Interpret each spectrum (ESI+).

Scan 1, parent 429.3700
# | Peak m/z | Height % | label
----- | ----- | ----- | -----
1 | 57.0704 | 11 | C4H9+
2 | 69.0703 | 4 | 
3 | 71.0859 | 11 | C5H11+
4 | 81.0701 | 5 | C6H9+
5 | 83.0858 | 3 | 
6 | 85.0286 | 11 | C4H5O2+
7 | 85.1014 | 7 | C6H13+
8 | 95.0857 | 7 | C7H11+
9 | 97.1013 | 3 | 
10 | 109.1011 | 4 | C8H13+
11 | 111.1172 | 2 | 
12 | 135.1171 | 3 | 
13 | 149.0963 | 8 | C10H13O+
14 | 159.1174 | 2 | 
15 | 163.1120 | 18 | C11H15O+
16 | 164.0834 | 9 | 
17 | 165.0913 | 100 | C10H13O2+
18 | 166.0944 | 2 | 
19 | 175.1120 | 7 | C12H15O+
20 | 177.0911 | 9 | C11H13O2+
21 | 187.1118 | 3 | 
22 | 191.1068 | 10 | C12H15O2+
23 | 201.1276 | 3 | 
24 | 205.1227 | 12 | C13H17O2+
25 | 219.1382 | 6 | C14H19O2+
26 | 233.1533 | 3 | 
27 | 369.3520 | 3 | 
28 | 370.3569 | 2 | 
29 | 401.3398 | 2 | 
30 | 429.3734 | 25 | C29H49O2+ precursor
Best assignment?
Composition C29H49O2+; not identified further. Likely class: Prenol lipids. Estimated probability 0.99. Retention 7.1 min.
Possible structures (probability): Cc1c(C)c2c(c(C)c1O)C=CC(C)(CCCC(C)CCCC(C)CCCC(C)C)O2 as [M+H]+, p=0.12 | Tocopherylquinone, CC1=C(C)C(=O)C(CCC(C)(O)CCCC(C)CCCC(C)CCCC(C)C)=C(C)C1=O as [M+H-H2O]+, p=0.09 | Cc1c(C)c2c(c(C)c1O)CCC(C)(CCCC(C)CCCC(C)CCCC(C)(C)O)O2 as [M+H-H2O]+, p=0.04 | 13-hydroxy-alpha-tocopherol, Cc1c(C)c2c(c(C)c1O)CCC(C)(CCCC(C)CCCC(C)CCCC(C)CO)O2 as [M+H-H2O]+, p=0.03 | other, p=0.72

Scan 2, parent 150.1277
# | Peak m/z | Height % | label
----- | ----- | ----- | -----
1 | 58.0657 | 14 | C3H8N+ (loss of C7H8)
2 | 67.0295 | 68 | 
3 | 68.0328 | 4 | 
4 | 68.0499 | 3 | 
5 | 69.0451 | 3 | 
6 | 91.0543 | 99 | C7H7+ (loss of C3H9N)
7 | 106.0733 | 3 | 
8 | 107.0604 | 4 | 
9 | 108.0557 | 4 | 
10 | 108.0684 | 5 | 
11 | 109.0762 | 12 | 
12 | 110.0714 | 9 | 
13 | 110.0839 | 5 | 
14 | 111.0791 | 9 | 
15 | 122.0712 | 4 | 
16 | 150.1279 | 100 | C10H16N+ precursor
Identity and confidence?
Composition C10H16N+; not identified further. Likely class: Benzene and substituted derivatives. Estimated probability 1.00. Retention 7.1 min.

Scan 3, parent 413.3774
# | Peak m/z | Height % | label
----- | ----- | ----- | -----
1 | 57.0704 | 5 | C4H9+
2 | 67.0546 | 15 | C5H7+
3 | 69.0702 | 21 | C5H9+
4 | 79.0544 | 10 | C6H7+
5 | 81.0701 | 48 | C6H9+
6 | 83.0857 | 16 | C6H11+
7 | 93.0701 | 28 | C7H9+
8 | 95.0856 | 89 | C7H11+
9 | 97.1014 | 11 | C7H13+
10 | 105.0698 | 4 | C8H9+
11 | 107.0856 | 50 | C8H11+
12 | 109.1013 | 100 | C8H13+
13 | 111.1171 | 4 | C8H15+
14 | 119.0855 | 14 | C9H11+
15 | 121.1013 | 76 | 
16 | 123.1169 | 40 | C9H15+
17 | 133.1010 | 17 | C10H13+
18 | 135.1170 | 52 | C10H15+
19 | 137.1325 | 15 | C10H17+
20 | 147.1171 | 14 | C11H15+
21 | 149.1327 | 83 | C11H17+
22 | 159.1170 | 5 | C12H15+
23 | 161.1328 | 15 | C12H17+
24 | 163.1485 | 22 | C12H19+
25 | 175.1488 | 19 | C13H19+
26 | 177.1636 | 52 | C13H21+
27 | 189.1640 | 16 | C14H21+
28 | 191.1796 | 30 | C14H23+
29 | 201.1635 | 6 | C15H21+
30 | 203.1808 | 19 | C15H23+
31 | 205.1954 | 25 | C15H25+
32 | 215.1790 | 4 | C16H23+
33 | 217.1960 | 11 | C16H25+
34 | 219.2118 | 11 | C16H27+
35 | 395.3695 | 16 | C29H47+ (loss of H2O)
36 | 413.3798 | 27 | C29H49O+ precursor
What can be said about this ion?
C29H49O+; most likely C29H48O as [M+H]+. No structure assigned. Likely class: Steroids and steroid derivatives. Estimated probability 0.85. Retention 7.2 min.

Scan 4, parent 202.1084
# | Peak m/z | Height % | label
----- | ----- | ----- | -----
1 | 79.0293 | 3 | 
2 | 93.0445 | 4 | 
3 | 119.0602 | 2 | 
4 | 120.0556 | 17 | C6H6N3+ (loss of C4H6N2)
5 | 134.0714 | 2 | 
6 | 160.0738 | 2 | 
7 | 161.0824 | 100 | C8H9N4+ (loss of C2H3N)
8 | 179.0928 | 14 | 
9 | 202.1085 | 16 | C10H12N5+ precursor
What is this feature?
Composition C10H12N5+; not identified further. Estimated probability 1.00. Retention 7.2 min.

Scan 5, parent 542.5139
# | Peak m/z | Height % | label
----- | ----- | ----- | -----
1 | 55.0548 | 6 | C4H7+
2 | 57.0704 | 5 | C4H9+
3 | 60.0449 | 25 | C2H6NO+
4 | 67.0546 | 10 | C5H7+
5 | 69.0702 | 12 | C5H9+
6 | 70.0655 | 6 | C4H8N+
7 | 71.0858 | 3 | 
8 | 81.0701 | 15 | C6H9+
9 | 83.0857 | 12 | C6H11+
10 | 95.0856 | 16 | C7H11+
11 | 97.1013 | 10 | C7H13+
12 | 109.1013 | 8 | C8H13+
13 | 111.1169 | 3 | 
14 | 123.1168 | 3 | 
15 | 240.2686 | 9 | C16H34N+
16 | 252.2685 | 46 | C17H34N+
17 | 253.2725 | 2 | 
18 | 254.2485 | 2 | 
19 | 270.2790 | 45 | C17H36NO+
20 | 271.2822 | 2 | 
21 | 272.2583 | 15 | C16H34NO2+
22 | 288.2908 | 3 | 
23 | 506.4927 | 9 | C33H64NO2+ (loss of 2 H2O)
24 | 524.5039 | 100 | C33H66NO3+ (loss of H2O)
25 | 525.5068 | 11 | 
26 | 542.5140 | 5 | C33H68NO4+ precursor
What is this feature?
C33H68NO4+; most likely C33H67NO4 as [M+H]+. No structure assigned. Estimated probability 0.98. Retention 7.2 min.

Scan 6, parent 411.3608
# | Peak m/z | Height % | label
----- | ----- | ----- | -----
1 | 55.0546 | 1 | C4H7+
2 | 57.0704 | 2 | C4H9+
3 | 62.8987 | 1 | 
4 | 69.0702 | 4 | C5H9+
5 | 71.0860 | 2 | C5H11+
6 | 81.0700 | 21 | C6H9+
7 | 83.0858 | 7 | C6H11+
8 | 85.1012 | 1 | C6H13+
9 | 87.0442 | 4 | 
10 | 95.0856 | 8 | C7H11+
11 | 97.0646 | 2 | C6H9O+
12 | 107.0492 | 4 | C7H7O+
13 | 107.0857 | 2 | C8H11+
14 | 109.0649 | 2 | C7H9O+
15 | 109.1011 | 4 | C8H13+
16 | 121.1012 | 2 | 
17 | 123.1167 | 1 | C9H15+
18 | 131.0850 | 1 | C10H11+
19 | 135.1167 | 2 | C10H15+
20 | 145.1008 | 2 | C11H13+
21 | 149.1326 | 1 | C11H17+
22 | 157.1008 | 4 | C12H13+
23 | 163.1477 | 4 | C12H19+
24 | 246.8320 | 1 | 
25 | 275.2741 | 1 | C20H35+
26 | 393.3487 | 2 | 
27 | 400.4776 | 1 | 
28 | 411.3623 | 100 | C29H47O+ precursor
Identity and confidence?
Composition C29H47O+; not identified further. Likely class: Steroids and steroid derivatives. Estimated probability 1.00. Retention 7.2 min.

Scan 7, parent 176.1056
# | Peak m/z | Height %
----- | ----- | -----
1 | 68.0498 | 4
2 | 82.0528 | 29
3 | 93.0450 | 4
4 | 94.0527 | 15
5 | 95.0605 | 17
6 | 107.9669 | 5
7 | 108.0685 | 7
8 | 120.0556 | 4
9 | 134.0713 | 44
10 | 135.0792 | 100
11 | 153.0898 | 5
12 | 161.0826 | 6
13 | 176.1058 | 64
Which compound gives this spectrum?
No confident match or formula. Retention 7.3 min.

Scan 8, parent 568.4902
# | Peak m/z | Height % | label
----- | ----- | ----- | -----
1 | 55.0548 | 5 | C4H7+
2 | 57.0704 | 8 | C4H9+
3 | 60.0449 | 3 | 
4 | 67.0546 | 8 | C5H7+
5 | 69.0702 | 13 | C5H9+
6 | 71.0859 | 6 | C5H11+
7 | 76.0396 | 100 | C2H6NO2+
8 | 81.0701 | 19 | C6H9+
9 | 83.0857 | 15 | C6H11+
10 | 85.1013 | 4 | C6H13+
11 | 93.0701 | 3 | 
12 | 95.0856 | 18 | C7H11+
13 | 97.1013 | 16 | C7H13+
14 | 107.0856 | 5 | C8H11+
15 | 109.1012 | 12 | C8H13+
16 | 111.1169 | 8 | C8H15+
17 | 121.1013 | 13 | 
18 | 123.1168 | 7 | C9H15+
19 | 135.1168 | 11 | C10H15+
20 | 137.1327 | 5 | C10H17+
21 | 149.1324 | 6 | C11H17+
22 | 163.1483 | 4 | C12H19+
23 | 233.2265 | 10 | C17H29+
24 | 251.2370 | 7 | C17H31O+
25 | 264.2684 | 8 | C18H34N+
26 | 266.2841 | 5 | C18H36N+
27 | 267.2317 | 6 | C17H31O2+
28 | 280.2637 | 5 | C18H34NO+
29 | 282.2783 | 5 | C18H36NO+
30 | 284.2929 | 3 | 
31 | 298.2744 | 4 | 
32 | 326.2689 | 53 | C19H36NO3+
33 | 327.2726 | 3 | 
34 | 344.2798 | 15 | C19H38NO4+
35 | 447.3461 | 3 | 
36 | 550.5195 | 13 | 
What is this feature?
C34H66NO5+; most likely C34H65NO5 as [M+H]+. No structure assigned. Estimated probability 0.97. Retention 7.3 min.
Possible structures for C34H65NO5 [M+H]+ (probability): CC(C)CCCCCCCCCCCC(=O)OC(CCCCCCCCCCCC(C)C)CC(=O)NCC(=O)O, p=0.48 | other, p=0.52

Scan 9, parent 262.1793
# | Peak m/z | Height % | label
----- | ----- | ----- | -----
1 | 57.0704 | 5 | C4H9+
2 | 58.0657 | 25 | C3H8N+
3 | 93.0700 | 1 | 
4 | 102.9330 | 1 | 
5 | 104.0003 | 1 | 
6 | 149.0596 | 1 | 
7 | 189.0917 | 6 | C12H13O2+ (loss of C4H11N)
8 | 203.1806 | 1 | 
9 | 205.1235 | 1 | C13H17O2+ (loss of C3H7N)
10 | 217.1598 | 1 | 
11 | 245.1528 | 3 | C16H21O2+ (loss of NH3)
12 | 262.1801 | 100 | C16H24NO2+ precursor
Annotation?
Composition C16H24NO2+; not identified further. Estimated probability 1.00. Retention 7.4 min.

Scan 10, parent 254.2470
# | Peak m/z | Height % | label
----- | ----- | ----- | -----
1 | 55.0548 | 10 | C4H7+
2 | 57.0704 | 19 | C4H9+
3 | 60.0450 | 15 | C2H6NO+
4 | 69.0702 | 32 | C5H9+
5 | 71.0859 | 4 | C5H11+
6 | 83.0856 | 29 | C6H11+
7 | 85.1014 | 6 | C6H13+
8 | 97.1013 | 15 | C7H13+
9 | 107.0857 | 3 | C8H11+
10 | 111.1169 | 15 | C8H15+
11 | 121.1010 | 3 | 
12 | 125.1326 | 4 | C9H17+
13 | 212.2376 | 43 | C14H30N+ (loss of C2H2O)
14 | 254.2479 | 100 | C16H32NO+ precursor
What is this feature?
Composition C16H32NO+; not identified further. Estimated probability 1.00. Retention 7.5 min.

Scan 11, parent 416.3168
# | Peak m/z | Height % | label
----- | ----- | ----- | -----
1 | 67.0544 | 7 | C5H7+
2 | 73.0287 | 4 | C3H5O2+
3 | 76.0396 | 100 | C2H6NO2+
4 | 81.0700 | 10 | C6H9+
5 | 85.0648 | 15 | C5H9O+
6 | 89.0599 | 6 | 
7 | 95.0854 | 17 | C7H11+
8 | 107.0855 | 17 | C8H11+
9 | 109.1012 | 16 | C8H13+
10 | 119.0856 | 54 | C9H11+
11 | 120.0886 | 5 | 
12 | 121.1012 | 17 | 
13 | 123.1165 | 5 | C9H15+
14 | 135.1168 | 28 | C10H15+
15 | 145.1012 | 6 | C11H13+
16 | 147.1164 | 7 | C11H15+
17 | 149.1327 | 17 | C11H17+
18 | 151.0754 | 14 | C9H11O2+
19 | 151.1117 | 4 | C10H15O+
20 | 158.0814 | 7 | C7H12NO3+
21 | 159.1171 | 7 | C12H15+
22 | 161.1331 | 8 | C12H17+
23 | 163.1112 | 5 | C11H15O+
24 | 163.1483 | 8 | C12H19+
25 | 175.1482 | 4 | 
26 | 177.1277 | 8 | C12H17O+
27 | 187.9949 | 4 | 
28 | 188.0115 | 4 | 
29 | 213.1638 | 14 | C16H21+
30 | 215.1786 | 6 | C16H23+
31 | 252.1610 | 5 | C14H22NO3+
32 | 288.9002 | 5 | 
33 | 323.2734 | 42 | C24H35+ (loss of C2H7NO3)
34 | 341.2841 | 39 | C24H37O+ (loss of C2H5NO2)
35 | 392.7103 | 4 | 
36 | 416.3165 | 81 | C26H42NO3+ precursor
What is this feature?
Composition C26H42NO3+; not identified further. Likely class: Steroids and steroid derivatives. Estimated probability 1.00. Retention 7.5 min.

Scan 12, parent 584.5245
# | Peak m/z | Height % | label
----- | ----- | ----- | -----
1 | 55.0548 | 7 | C4H7+
2 | 56.0501 | 2 | 
3 | 57.0704 | 7 | C4H9+
4 | 60.0449 | 27 | C2H6NO+
5 | 67.0546 | 13 | C5H7+
6 | 69.0703 | 15 | C5H9+
7 | 70.0655 | 10 | C4H8N+
8 | 71.0859 | 5 | C5H11+
9 | 81.0701 | 25 | C6H9+
10 | 83.0857 | 19 | C6H11+
11 | 85.1014 | 2 | 
12 | 95.0856 | 26 | C7H11+
13 | 97.1013 | 16 | C7H13+
14 | 109.1013 | 16 | C8H13+
15 | 111.1169 | 5 | C8H15+
16 | 123.1169 | 7 | C9H15+
17 | 137.1322 | 2 | 
18 | 240.2687 | 12 | C16H34N+
19 | 252.2686 | 76 | C17H34N+
20 | 253.2729 | 4 | 
21 | 254.2472 | 2 | 
22 | 270.2791 | 56 | C17H36NO+
23 | 271.2820 | 2 | 
24 | 272.2584 | 23 | C16H34NO2+
25 | 506.4938 | 15 | C33H64NO2+ (loss of C2H6O3)
26 | 524.5040 | 100 | C33H66NO3+ (loss of C2H4O2)
27 | 525.5071 | 12 | 
28 | 566.5147 | 34 | C35H68NO4+ (loss of H2O)
29 | 567.5190 | 4 | 
Annotation?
C35H70NO5+; most likely C35H69NO5 as [M+H]+. No structure assigned. Estimated probability 0.99. Retention 7.5 min.

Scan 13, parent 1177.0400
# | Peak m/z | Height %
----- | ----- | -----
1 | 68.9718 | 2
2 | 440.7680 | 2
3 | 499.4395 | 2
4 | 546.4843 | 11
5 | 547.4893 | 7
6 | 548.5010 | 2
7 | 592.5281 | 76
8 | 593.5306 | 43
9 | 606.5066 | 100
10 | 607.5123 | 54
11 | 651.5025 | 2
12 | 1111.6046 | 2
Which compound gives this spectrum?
No annotation. Retention 7.6 min.

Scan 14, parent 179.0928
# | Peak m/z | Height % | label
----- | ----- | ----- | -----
1 | 58.0657 | 27 | C3H8N+
2 | 68.0498 | 5 | C4H6N+
3 | 91.0542 | 17 | 
4 | 95.0605 | 24 | C5H7N2+ (loss of C3H4N2O)
5 | 96.0557 | 4 | C4H6N3+ (loss of C4H5NO)
6 | 97.0398 | 3 | 
7 | 97.0761 | 3 | 
8 | 110.0713 | 5 | C5H8N3+ (loss of C3H3NO)
9 | 119.0493 | 60 | 
10 | 120.0526 | 11 | 
11 | 121.0649 | 3 | 
12 | 122.0712 | 3 | 
13 | 136.0868 | 4 | C7H10N3+ (loss of HNCO)
14 | 137.0823 | 100 | C6H9N4+ (loss of C2H2O)
15 | 138.0663 | 4 | 
16 | 138.0850 | 3 | 
17 | 138.1026 | 5 | 
18 | 161.0824 | 4 | 
19 | 162.1027 | 3 | 
20 | 179.0929 | 18 | C8H11N4O+ precursor
Best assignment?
Composition C8H11N4O+; not identified further. Estimated probability 0.99. Retention 7.6 min.

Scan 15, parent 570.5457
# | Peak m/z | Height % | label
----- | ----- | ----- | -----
1 | 55.0548 | 7 | C4H7+
2 | 57.0704 | 8 | C4H9+
3 | 60.0449 | 35 | C2H6NO+
4 | 67.0546 | 14 | C5H7+
5 | 69.0702 | 15 | C5H9+
6 | 70.0655 | 9 | C4H8N+
7 | 71.0859 | 7 | C5H11+
8 | 81.0701 | 23 | C6H9+
9 | 83.0857 | 16 | C6H11+
10 | 85.1014 | 3 | 
11 | 95.0856 | 25 | C7H11+
12 | 97.1013 | 15 | C7H13+
13 | 109.1013 | 13 | C8H13+
14 | 111.1169 | 6 | C8H15+
15 | 121.1012 | 4 | 
16 | 123.1169 | 6 | C9H15+
17 | 135.1168 | 3 | 
18 | 137.1326 | 3 | 
19 | 149.1326 | 3 | 
20 | 233.2263 | 3 | 
21 | 251.2373 | 3 | 
22 | 254.2476 | 3 | 
23 | 254.2842 | 7 | C17H36N+
24 | 266.2841 | 37 | C18H36N+
25 | 268.2634 | 12 | C17H34NO+
26 | 280.2995 | 11 | C19H38N+
27 | 284.2945 | 53 | C18H38NO+
28 | 286.2739 | 4 | 
29 | 298.3099 | 15 | C19H40NO+
30 | 302.3050 | 7 | C18H40NO2+
31 | 308.2937 | 4 | 
32 | 326.3053 | 7 | C20H40NO2+
33 | 534.5245 | 24 | C35H68NO2+ (loss of 2 H2O)
34 | 552.5353 | 100 | C35H70NO3+ (loss of H2O)
35 | 553.5387 | 9 | 
36 | 570.5475 | 10 | C35H72NO4+ precursor
Which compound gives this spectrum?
C35H72NO4+; most likely C35H71NO4 as [M+H]+. No structure assigned. Likely class: Sphingolipids. Estimated probability 0.99. Retention 7.6 min.

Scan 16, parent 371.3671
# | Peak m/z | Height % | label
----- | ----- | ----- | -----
1 | 55.0547 | 6 | C4H7+
2 | 57.0704 | 12 | C4H9+
3 | 67.0546 | 16 | C5H7+
4 | 69.0702 | 24 | C5H9+
5 | 71.0858 | 8 | C5H11+
6 | 81.0701 | 73 | C6H9+
7 | 83.0857 | 29 | C6H11+
8 | 93.0699 | 13 | C7H9+
9 | 95.0855 | 100 | C7H11+
10 | 97.1012 | 27 | C7H13+
11 | 107.0855 | 20 | C8H11+
12 | 109.1012 | 76 | C8H13+
13 | 111.1168 | 18 | C8H15+
14 | 121.1012 | 33 | 
15 | 123.1168 | 42 | C9H15+
16 | 125.1324 | 7 | C9H17+
17 | 135.1168 | 47 | C10H15+
18 | 137.1325 | 19 | C10H17+
19 | 147.1168 | 5 | C11H15+
20 | 149.1325 | 52 | C11H17+
21 | 151.1481 | 15 | C11H19+
22 | 163.1482 | 33 | C12H19+
23 | 165.1639 | 11 | C12H21+
24 | 177.1638 | 21 | C13H21+
25 | 179.1796 | 7 | C13H23+
26 | 189.1638 | 14 | C14H21+
27 | 191.1795 | 10 | C14H23+
28 | 193.1952 | 6 | C14H25+
29 | 203.1794 | 18 | C15H23+
30 | 205.1953 | 7 | C15H25+
31 | 207.2107 | 7 | C15H27+
32 | 217.1952 | 9 | C16H25+
33 | 219.2108 | 6 | C16H27+
34 | 231.2112 | 5 | C17H27+
35 | 261.2576 | 7 | C19H33+
36 | 371.3714 | 45 | C27H47+ precursor
What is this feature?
Composition C27H47+; not identified further. Likely class: Steroids and steroid derivatives. Estimated probability 1.00. Retention 7.7 min.

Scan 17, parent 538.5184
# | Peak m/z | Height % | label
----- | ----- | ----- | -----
1 | 60.0450 | 4 | 
2 | 82.0652 | 4 | C5H8N+
3 | 95.0855 | 3 | 
4 | 252.2689 | 9 | C17H34N+
5 | 264.2684 | 100 | C18H34N+
6 | 265.2721 | 11 | 
7 | 278.2845 | 3 | 
8 | 281.2948 | 5 | 
9 | 282.2780 | 24 | C18H36NO+
10 | 283.2827 | 8 | 
11 | 299.3058 | 3 | 
12 | 520.5081 | 8 | C34H66NO2+ (loss of H2O)
What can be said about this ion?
Fragments are those of a ceramide. Mass fits Cer 18:1;O2/16:0, C34H67NO3, as [M+H]+. Retention 7.7 min.

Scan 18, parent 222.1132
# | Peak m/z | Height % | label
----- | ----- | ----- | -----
1 | 58.0656 | 46 | C3H8N+
2 | 59.0735 | 3 | 
3 | 84.9595 | 2 | 
4 | 90.9769 | 3 | 
5 | 91.0543 | 17 | C7H7+
6 | 111.9680 | 13 | 
7 | 118.0416 | 3 | 
8 | 119.0493 | 53 | C8H7O+
9 | 123.0802 | 2 | 
10 | 129.9791 | 7 | 
11 | 135.0441 | 10 | C8H7O2+ (loss of C4H9NO)
12 | 139.9632 | 10 | 
13 | 153.9798 | 3 | 
14 | 157.9738 | 13 | 
15 | 161.0959 | 2 | C11H13O+ (loss of CH3NO2)
16 | 163.0390 | 10 | C9H7O3+ (loss of C3H9N)
17 | 163.1120 | 2 | 
18 | 175.9622 | 2 | 
19 | 176.1453 | 2 | 
20 | 176.9814 | 14 | 
21 | 178.1227 | 52 | C11H16NO+ (loss of CO2)
22 | 198.0191 | 10 | 
23 | 198.9288 | 3 | 
24 | 198.9786 | 4 | 
25 | 199.9969 | 14 | 
26 | 200.0163 | 7 | 
27 | 222.1129 | 100 | C12H16NO3+ precursor
What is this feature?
Composition C12H16NO3+; not identified further. Estimated probability 1.00. Retention 8.0 min.
Possible structures for C12H16NO3 [M]+ (probability): C[N+](C)(C)CC(=O)c1ccc(C(=O)O)cc1 (in silico), p=0.10 | C[N+](C)(C)C(C(=O)O)C(=O)c1ccccc1 (in silico), p=0.10 | other, p=0.80

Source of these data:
Organism or sample type: Homo sapiens
Instrument: Q Exactive
Sample metadata: material: feces; method: C18 positive ESI, Q Exactive; clinical group: healthy; extract: ethanol-water (9:1)
Project: Amerindians UrbanizationGradient
